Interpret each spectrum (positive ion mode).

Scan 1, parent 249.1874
mass=67.0537, height=158 C5H7+; mass=68.9970, height=251 C3HO2+; mass=79.0540, height=296 C6H7+; mass=81.0699, height=256 C6H9+; mass=91.0544, height=362 C7H7+; mass=93.0706, height=104 C7H9+; mass=95.0483, height=86 C6H7O+; mass=95.0857, height=127 C7H11+; mass=97.0647, height=994 C6H9O+; mass=105.0450, height=230; mass=105.0702, height=411 C8H9+; mass=107.0499, height=168 C7H7O+; mass=107.0857, height=636 C8H11+; mass=109.0639, height=170 C7H9O+; mass=109.1015, height=448 C8H13+; mass=115.0555, height=120; mass=117.0701, height=148 C9H9+; mass=119.0857, height=262 C9H11+; mass=121.1013, height=327 C9H13+; mass=125.0601, height=999 C7H9O2+; mass=129.0694, height=132 C10H9+; mass=131.0858, height=181 C10H11+; mass=133.1016, height=93 C10H13+; mass=141.0684, height=121; mass=143.0703, height=691; mass=145.1012, height=380 C11H13+; mass=153.0930, height=94; mass=159.1161, height=122 C12H15+ loss of C4H10O2; mass=161.1322, height=145 C12H17+ loss of C4H8O2; mass=171.1169, height=140 C13H15+ loss of C3H10O2; mass=173.1303, height=124; mass=187.1476, height=270 C14H19+ loss of C2H6O2; mass=195.1023, height=87; mass=197.1315, height=124 C15H17+ loss of CH8O2; mass=215.1428, height=203 C15H19O+ loss of CH6O; mass=233.1538, height=424 C15H21O2+ loss of CH4
Composition C16H25O2+; not identified further. Observed at 4.3 min.

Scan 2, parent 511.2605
mass=70.0648, height=130 C4H8N+; mass=130.0656, height=288 C9H8N+; mass=131.0616, height=39; mass=139.1068, height=40; mass=149.0953, height=45 C10H13O+; mass=166.0835, height=40; mass=176.0350, height=41 C9H6NO3+; mass=178.0535, height=38; mass=190.1338, height=40; mass=216.0700, height=39; mass=227.1181, height=897 C14H15N2O+; mass=228.1177, height=182 C6H18N3O6+; mass=229.1506, height=211; mass=230.1604, height=66; mass=237.0733, height=42; mass=252.0976, height=45 C11H14N3O4+; mass=255.1129, height=999 C15H15N2O2+; mass=256.1161, height=235; mass=260.0560, height=40; mass=261.1424, height=45 C11H21N2O5+; mass=282.1188, height=41; mass=283.1075, height=848 C16H15N2O3+; mass=284.1145, height=85; mass=285.1224, height=54 C16H17N2O3+; mass=295.0750, height=44; mass=300.1115, height=48; mass=310.1165, height=52 C17H16N3O3+; mass=317.1521, height=43 C22H21O2+; mass=352.1666, height=76; mass=367.2247, height=43 C24H31O3+; mass=380.1592, height=94 C21H22N3O4+; mass=381.1568, height=67; mass=431.1905, height=39; mass=443.1715, height=40; mass=466.1779, height=45; mass=501.7242, height=49
C27H35N4O6+; most likely C27H34N4O6 as [M+H]+. No structure assigned. Observed at 4.4 min.

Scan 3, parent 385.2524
mass=132.0451, height=28; mass=149.0705, height=53 C8H9N2O+; mass=177.0655, height=999 C9H9N2O2+; mass=178.0710, height=147; mass=385.2483, height=953 C23H33N2O3+ (precursor)
C23H33N2O3+; most likely C23H32N2O3 as [M+H]+. No structure assigned. Observed at 4.4 min.
Ranked candidates for C23H32N2O3 [M+H]+: CC1CCC2C(C)(C)C(O)CCC2(C)C12Cc1c(O)cc3c(c1O2)C(N)=NC3 0.13 | CC1CCC2C(C)(C)C(O)CCC2(C)C12Cc1c(O)cc3c(c1O2)CNC3=N 0.05 | not listed 0.82

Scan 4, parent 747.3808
mass=70.0651, height=368 C4H8N+; mass=86.0957, height=146 C5H12N+; mass=97.0634, height=33; mass=116.0705, height=105 C5H10NO2+; mass=136.0755, height=72 C8H10NO+; mass=143.0690, height=110; mass=158.0627, height=28; mass=161.1310, height=28; mass=189.1273, height=63 C13H17O+; mass=215.1407, height=30; mass=231.1103, height=33; mass=233.1281, height=999 C13H17N2O2+; mass=234.1319, height=128; mass=235.1316, height=28; mass=251.1638, height=55 C15H23O3+; mass=256.1326, height=29; mass=261.1245, height=345 C14H17N2O3+; mass=262.1304, height=52; mass=279.1341, height=115; mass=280.1353, height=35; mass=307.1866, height=28; mass=376.1856, height=755 C19H26N3O5+; mass=377.1900, height=180; mass=378.1936, height=32; mass=469.2441, height=63; mass=470.2451, height=40 C29H32N3O3+; mass=489.2669, height=55; mass=501.3235, height=49; mass=519.3251, height=28; mass=604.3097, height=181 C33H42N5O6+; mass=605.3154, height=56; mass=632.3066, height=648 C34H42N5O7+; mass=633.3104, height=301; mass=634.3112, height=84; mass=636.2333, height=34; mass=747.3712, height=697 C39H51N6O9+ (precursor)
C39H51N6O9+; most likely C39H50N6O9 as [M+H]+. No structure assigned. Likely class: Polypeptides. Observed at 4.3 min.
Ranked candidates for C39H50N6O9 [M+H]+: CC(C)CC(NC(=O)C(Cc1ccccc1)NC(=O)C1CCC(=O)N1)C(=O)N1CCCC1C(=O)NC(Cc1ccc(O)cc1)C(=O)N1CCCC1C(=O)O (in silico) 0.16 | not listed 0.84

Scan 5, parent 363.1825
mass=70.0643, height=58; mass=91.0527, height=171; mass=112.0856, height=57; mass=113.0616, height=55; mass=119.0841, height=185; mass=127.0743, height=54 C7H11O2+; mass=129.0689, height=186 C10H9+; mass=147.0799, height=324 C10H11O+; mass=161.0593, height=81 C10H9O2+; mass=175.0762, height=400 C11H11O2+; mass=176.0875, height=72; mass=178.0448, height=55; mass=193.0867, height=100 C11H13O3+; mass=194.1192, height=58; mass=198.1262, height=64; mass=202.0970, height=55; mass=203.0705, height=64 C12H11O3+; mass=212.1061, height=60; mass=215.1008, height=64; mass=216.1040, height=88; mass=231.1379, height=999 C15H19O2+; mass=232.1408, height=86; mass=233.1502, height=97; mass=235.1026, height=57; mass=242.1246, height=66; mass=253.1596, height=61 C18H21O+; mass=276.0826, height=58; mass=287.1233, height=85; mass=314.1006, height=58; mass=316.0555, height=83; mass=332.2188, height=61; mass=344.1824, height=63; mass=346.2037, height=128; mass=348.1541, height=54; mass=361.2111, height=85; mass=363.1802, height=89 C20H27O6+ (precursor)
Composition C20H27O6+; not identified further. Observed at 4.7 min.

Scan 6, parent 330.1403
mass=67.0537, height=92 C5H7+; mass=69.0699, height=66 C5H9+; mass=75.0144, height=101; mass=79.0530, height=105 C6H7+; mass=81.0705, height=134 C6H9+; mass=85.0638, height=82 C5H9O+; mass=93.0687, height=142 C7H9+; mass=95.0490, height=65 C6H7O+; mass=97.0651, height=87 C6H9O+; mass=105.0685, height=67; mass=109.1006, height=61 C8H13+; mass=112.0387, height=70 C5H6NO2+; mass=119.0867, height=116; mass=123.1166, height=67 C9H15+; mass=125.0616, height=146; mass=125.0949, height=140 C8H13O+; mass=127.0738, height=134; mass=131.0861, height=85 C10H11+; mass=143.0704, height=138 C7H11O3+; mass=143.0863, height=65 C11H11+; mass=149.0573, height=65; mass=153.0891, height=64; mass=173.1311, height=89 C13H17+; mass=197.1025, height=83; mass=199.0775, height=317 C10H15O2S+; mass=200.0791, height=66; mass=201.0917, height=81 C13H13O2+; mass=224.1053, height=81 C15H14NO+; mass=228.0671, height=66 C10H14NO3S+; mass=242.1212, height=999 C12H20NO2S+ loss of C3H4O3; mass=243.1229, height=243; mass=271.1012, height=137 C13H19O4S+ loss of C2H5NO; mass=273.1452, height=574; mass=284.1317, height=292 C14H22NO3S+ loss of CH2O2; mass=285.1332, height=102; mass=288.1245, height=562 C13H22NO4S+ loss of C2H2O
C15H24NO5S+; most likely C15H23NO5S as [M+H]+. No structure assigned. Observed at 4.3 min.

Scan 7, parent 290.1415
mass=79.0538, height=70 C6H7+; mass=91.0540, height=95 C7H7+; mass=105.0703, height=124 C8H9+; mass=107.0720, height=52; mass=107.0838, height=77; mass=115.0529, height=84 C9H7+; mass=117.0565, height=61; mass=117.0698, height=79 C9H9+; mass=121.1008, height=54 C9H13+; mass=125.0599, height=59 C7H9O2+; mass=130.0653, height=277 C9H8N+; mass=131.0739, height=52; mass=132.0803, height=67 C9H10N+; mass=134.0607, height=88 C8H8NO+; mass=142.0657, height=76 C10H8N+; mass=143.0720, height=120 C10H9N+•; mass=144.0800, height=130 C10H10N+; mass=146.0597, height=123 C9H8NO+; mass=155.0596, height=68; mass=159.0670, height=74; mass=160.0736, height=102; mass=170.0589, height=68 C11H8NO+; mass=174.0543, height=61 C10H8NO2+; mass=182.0971, height=91 C13H12N+; mass=183.1005, height=56 C10H15O3+; mass=188.0690, height=163 C11H10NO2+; mass=191.0800, height=56; mass=200.1086, height=124; mass=215.1422, height=63 C15H19O+ loss of CHNO3; mass=216.0642, height=79 C12H10NO3+ loss of C4H10O; mass=226.1271, height=76; mass=233.1527, height=106; mass=234.0762, height=999 C12H12NO4+ loss of C4H8; mass=235.0793, height=142; mass=244.1331, height=104 C15H18NO2+ loss of CH2O2; mass=273.1475, height=129
C16H20NO4+; most likely C16H19NO4 as [M+H]+. No structure assigned. Observed at 4.7 min.

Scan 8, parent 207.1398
mass=56.9653, height=252; mass=77.0385, height=198 C6H5+; mass=79.0531, height=207 C6H7+; mass=81.0711, height=274; mass=91.0543, height=785 C7H7+; mass=92.0571, height=223; mass=93.0699, height=259 C7H9+; mass=95.0499, height=236 C6H7O+; mass=103.0534, height=310 C8H7+; mass=104.0630, height=166; mass=105.0444, height=584; mass=105.0693, height=625 C8H9+; mass=107.0487, height=348 C7H7O+; mass=107.0845, height=345 C8H11+; mass=109.1022, height=322; mass=115.0551, height=517; mass=117.0701, height=284 C9H9+ loss of C4H10O2; mass=119.0863, height=999 C9H11+ loss of C4H8O2; mass=120.0882, height=239; mass=121.0647, height=207 C8H9O+ loss of C5H10O; mass=129.0677, height=358; mass=133.1029, height=185; mass=134.1039, height=163; mass=143.0869, height=182; mass=144.0455, height=217; mass=145.1045, height=185; mass=147.0806, height=191 C10H11O+ loss of C3H8O; mass=147.1165, height=217 C11H15+ loss of C2H4O2; mass=149.0599, height=262 C9H9O2+ loss of C4H10; mass=150.0606, height=182; mass=154.0671, height=284; mass=156.0957, height=163; mass=161.1328, height=785 C12H17+ loss of CH2O2; mass=171.1159, height=195 C13H15+ loss of 2 H2O; mass=172.0738, height=227; mass=189.1263, height=144 C13H17O+ loss of H2O
Composition C13H19O2+; not identified further. Observed at 4.3 min.

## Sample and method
Organism or sample type: Stachybotrys
MS platform: Xevo G2 Q-Tof
Title: Stachybotrys at
Keywords: spirolactans
Accession: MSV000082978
